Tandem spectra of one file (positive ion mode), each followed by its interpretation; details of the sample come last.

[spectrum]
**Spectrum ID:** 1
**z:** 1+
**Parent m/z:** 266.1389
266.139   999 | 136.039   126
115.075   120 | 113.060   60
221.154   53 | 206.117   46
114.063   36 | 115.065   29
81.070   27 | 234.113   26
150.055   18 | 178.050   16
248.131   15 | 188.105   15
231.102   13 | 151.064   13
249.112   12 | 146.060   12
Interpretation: Ion formula C14H20NO4+; adduct and structure open. RT = 6.2 min.
Annotated peaks: 266.139: C14H20NO4+ (precursor) | 249.112: C14H17O4+ | 234.113: C13H16NO3+ | 231.102: C14H15O3+ | 206.117: C12H16NO2+ | 178.050: C9H8NO3+ | 151.064: C8H9NO2+• | 150.055: C8H8NO2+ | 146.060: C9H8NO+ | 136.039: C7H6NO2+ | 115.075: C6H11O2+ | 113.060: C6H9O2+ | 81.070: C6H9+

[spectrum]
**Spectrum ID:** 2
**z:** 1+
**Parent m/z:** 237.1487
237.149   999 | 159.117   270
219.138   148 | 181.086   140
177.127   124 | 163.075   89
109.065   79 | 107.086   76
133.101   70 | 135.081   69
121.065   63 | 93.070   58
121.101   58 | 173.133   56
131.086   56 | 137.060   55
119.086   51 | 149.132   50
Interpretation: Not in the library, but it fragments like parthenolide (C=C1C(=O)OC2C1CCC(C)=CCCC1(C)OC21) offset by -12.0000 = -C. Formula C14H20O3, [M+H]+. The link is tentative. RT = 6.2 min.
Annotated peaks: 237.149: C14H21O3+ (precursor) | 219.138: C14H19O2+ | 177.127: C12H17O+ | 173.133: C13H17+ | 163.075: C10H11O2+ | 159.117: C12H15+ | 149.132: C11H17+ | 137.060: C8H9O2+ | 135.081: C9H11O+ | 133.101: C10H13+ | 131.086: C10H11+ | 121.101: C9H13+ | 121.065: C8H9O+ | 119.086: C9H11+ | 109.065: C7H9O+ | 107.086: C8H11+ | 93.070: C7H9+

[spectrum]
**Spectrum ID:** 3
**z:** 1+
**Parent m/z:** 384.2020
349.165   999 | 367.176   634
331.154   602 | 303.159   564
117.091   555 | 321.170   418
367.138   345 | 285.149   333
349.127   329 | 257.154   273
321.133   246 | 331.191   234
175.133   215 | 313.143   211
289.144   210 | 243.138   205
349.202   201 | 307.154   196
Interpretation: Likely formula C19H26O7 ([M+NH4]+, ion C19H30NO7+). RT = 6.2 min.
Annotated peaks: 367.176: C19H27O7+ | 349.165: C19H25O6+ | 331.154: C19H23O5+ | 321.170: C18H25O5+ | 321.133: C17H21O6+ | 313.143: C19H21O4+ | 307.154: C17H23O5+ | 303.159: C18H23O4+ | 289.144: C17H21O4+ | 285.149: C18H21O3+ | 257.154: C17H21O2+ | 243.138: C16H19O2+ | 175.133: C9H19O3+ | 117.091: C6H13O2+

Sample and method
Source given for the study: environmental samples
Instrument: Q Exactive
Study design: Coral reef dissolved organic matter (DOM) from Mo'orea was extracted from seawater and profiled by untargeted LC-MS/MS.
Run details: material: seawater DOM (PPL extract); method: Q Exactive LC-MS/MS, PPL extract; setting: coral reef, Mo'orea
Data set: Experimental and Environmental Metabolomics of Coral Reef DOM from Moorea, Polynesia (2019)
